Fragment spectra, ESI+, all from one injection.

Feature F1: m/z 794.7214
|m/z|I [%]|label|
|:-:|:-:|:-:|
|495.4445|87||
|521.4543|95|C33H61O4+|
|523.4618|51||
|549.4763|100|C34H63NO4+•|
|551.4545|4||
|577.5049|38|C36H67NO4+•|
|777.6960|12|C49H93O6+ (NH3 lost)|
ID: The ion is C49H96NO6+. Class: Glycerolipids. Elutes at 1622 s.

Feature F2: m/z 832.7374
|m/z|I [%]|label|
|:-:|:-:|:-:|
|95.0853|22|C7H11+|
|109.1011|16|C8H13+|
|121.1012|10|C9H13+|
|123.1168|12|C9H15+|
|135.1169|11|C10H15+|
|263.2372|11|C18H31O+|
|533.4563|15|C34H61O4+|
|535.4722|100|C34H63O4+|
|547.4724|30|C35H63O4+|
|559.4722|16|C36H63O4+|
|561.4884|46|C36H65O4+|
|573.4882|45|C37H65O4+|
|575.5034|10|C37H67O4+|
|587.5034|26|C38H67O4+|
ID: Level 3: TG 49:3 | C52H94O6 | [M+NH4]+. Elutes at 1613 s.

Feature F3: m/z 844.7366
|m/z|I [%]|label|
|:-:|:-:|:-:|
|95.0851|13|C7H11+|
|97.1008|6|C7H13+|
|109.1010|8|C8H13+|
|121.1010|11|C9H13+|
|123.1166|7|C9H15+|
|135.1168|10|C10H15+|
|137.1323|6|C10H17+|
|149.1325|6|C11H17+|
|237.2214|18|C16H29O+|
|263.2369|8|C18H31O+|
|311.2584|6|C19H35O3+|
|545.4552|7|C35H61O4+|
|547.4717|61|C35H63O4+|
|573.4876|100|C37H65O4+|
ID: Level 3: TG 50:4 | C53H94O6 | [M+NH4]+. Elutes at 1593 s.

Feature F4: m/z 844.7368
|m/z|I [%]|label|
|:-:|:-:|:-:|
|95.0852|31|C7H11+|
|109.1010|21|C8H13+|
|121.1011|25|C9H13+|
|135.1168|18|C10H15+|
|163.1481|18|C12H19+|
|243.2107|15|C18H27+|
|313.2734|23|C19H37O3+|
|545.4568|23|C35H61O4+|
|547.4722|44|C35H63O4+|
|549.4875|100|C35H65O4+|
|571.4723|58|C37H63O4+|
|573.4879|38|C37H65O4+|
|575.5041|20|C37H67O4+|
|599.5031|29|C39H67O4+|
ID: Lipid: TG 50:4 (C53H94O6, [M+NH4]+). Sum composition; the individual chains are not resolved. Elutes at 1614 s.

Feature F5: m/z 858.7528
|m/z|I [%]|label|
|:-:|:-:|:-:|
|95.0853|17|C7H11+|
|109.1010|11|C8H13+|
|121.1012|7|C9H13+|
|123.1168|8|C9H15+|
|135.1168|6|C10H15+|
|137.1325|5|C10H17+|
|149.1325|5|C11H17+|
|225.2212|5|C15H29O+|
|263.2370|15|C18H31O+|
|559.4722|6|C36H63O4+|
|561.4880|100|C36H65O4+|
|573.4879|9|C37H65O4+|
|587.5033|11|C38H67O4+|
|599.5031|45|C39H67O4+|
ID: [M+NH4]+ of TG 51:4, C54H96O6 (rule-based lipid annotation). Elutes at 1615 s.

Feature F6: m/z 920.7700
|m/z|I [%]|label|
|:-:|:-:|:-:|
|293.2092|3||
|311.2056|5||
|313.2875|4|C23H37+|
|573.5074|6|C34H69O6+|
|575.5082|100|C40H65NO+•|
|577.5349|3||
|599.5226|13|C36H71O6+|
|623.4972|12||
|647.5052|19|C43H67O4+|
|885.7340|3||
|903.7258|36||
ID: The ion is C59H102NO6+. Class: Glycerolipids. Elutes at 1614 s.

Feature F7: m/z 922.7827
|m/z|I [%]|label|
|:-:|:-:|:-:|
|287.2238|4||
|313.2173|4|C21H29O2+|
|339.3253|4||
|575.5229|28|C34H71O6+|
|599.6104|6|C42H79O+|
|601.5397|87|C36H73O6+|
|603.6064|21|C41H79O2+|
|623.5261|28|C38H71O6+|
|625.5110|30||
|627.5383|4||
|649.5392|26|C40H73O6+|
|651.6238|3||
|887.7410|7||
|905.7548|100|C59H101O6+ (NH3 lost)|
ID: C59H104NO6+; most likely C59H100O6 as [M+NH4]+. No structure assigned. Elutes at 1629 s.

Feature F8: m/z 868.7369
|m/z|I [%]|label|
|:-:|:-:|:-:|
|313.2954|3||
|547.4847|32|C39H63O+|
|569.4612|5||
|571.4792|20||
|573.4885|29|C37H65O4+|
|575.5088|57||
|577.5015|3||
|595.4818|32|C35H65NO6+•|
|597.4789|8||
|599.5912|4||
|601.5162|4|C39H69O4+|
|623.4998|6||
|833.6976|9|C55H93O5+ (H2O + NH3 lost)|
|851.7153|100|C55H95O6+ (NH3 lost)|
ID: The ion is C55H98NO6+. Class: Glycerolipids. Elutes at 1589 s.

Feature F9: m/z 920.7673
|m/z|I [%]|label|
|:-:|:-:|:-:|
|91.0539|28|C7H7+|
|93.0696|20|C7H9+|
|95.0853|40|C7H11+|
|105.0697|22|C8H9+|
|109.1010|24|C8H13+|
|119.0855|28|C9H11+|
|121.1011|29|C9H13+|
|131.0855|23|C10H11+|
|133.1012|26|C10H13+|
|135.1167|21|C10H15+|
|203.1794|26|C15H23+|
|337.2737|42|C21H37O3+|
|599.5032|100|C39H67O4+|
|623.5038|40|C41H67O4+|
ID: Lipid: TG 56:8 (C59H98O6, [M+NH4]+). Elutes at 1597 s.

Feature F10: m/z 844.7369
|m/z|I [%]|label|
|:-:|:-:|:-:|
|95.0853|20|C7H11+|
|109.1010|17|C8H13+|
|121.1011|11|C9H13+|
|123.1168|11|C9H15+|
|135.1169|10|C10H15+|
|211.2059|8|C14H27O+|
|261.2211|7|C18H29O+|
|263.2370|15|C18H31O+|
|545.4568|14|C35H61O4+|
|547.4719|100|C35H63O4+|
|549.4878|26|C35H65O4+|
|571.4724|15|C37H63O4+|
|573.4882|24|C37H65O4+|
|599.5034|53|C39H67O4+|
ID: [M+NH4]+ of TG 50:4, C53H94O6 (rule-based lipid annotation). Elutes at 1603 s.

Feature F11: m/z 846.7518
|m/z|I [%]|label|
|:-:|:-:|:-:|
|95.0853|11|C7H11+|
|97.1010|6|C7H13+|
|109.1011|7|C8H13+|
|121.1012|10|C9H13+|
|123.1168|6|C9H15+|
|135.1169|11|C10H15+|
|149.1326|6|C11H17+|
|219.2109|5|C16H27+|
|237.2213|16|C16H29O+|
|265.2526|9|C18H33O+|
|547.4719|67|C35H63O4+|
|549.4874|8|C35H65O4+|
|575.5037|100|C37H67O4+|
|601.5201|6|C39H69O4+|
ID: Lipid: TG 50:3 (C53H96O6, [M+NH4]+). Elutes at 1623 s.

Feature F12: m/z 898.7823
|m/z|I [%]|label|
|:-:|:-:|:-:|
|95.0853|16|C7H11+|
|109.1010|11|C8H13+|
|121.1012|10|C9H13+|
|123.1167|7|C9H15+|
|135.1169|8|C10H15+|
|137.1325|4|C10H17+|
|149.1324|5|C11H17+|
|245.2264|5|C18H29+|
|263.2370|15|C18H31O+|
|265.2527|11|C18H33O+|
|337.2733|4|C21H37O3+|
|339.2902|5|C21H39O3+|
|599.5032|55|C39H67O4+|
|601.5191|100|C39H69O4+|
ID: triacylglycerol; TG 54:5; C57H100O6; [M+NH4]+. Elutes at 1632 s.

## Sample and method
Species: Homo sapiens
Instrument: LTQ Velos ETD
Sample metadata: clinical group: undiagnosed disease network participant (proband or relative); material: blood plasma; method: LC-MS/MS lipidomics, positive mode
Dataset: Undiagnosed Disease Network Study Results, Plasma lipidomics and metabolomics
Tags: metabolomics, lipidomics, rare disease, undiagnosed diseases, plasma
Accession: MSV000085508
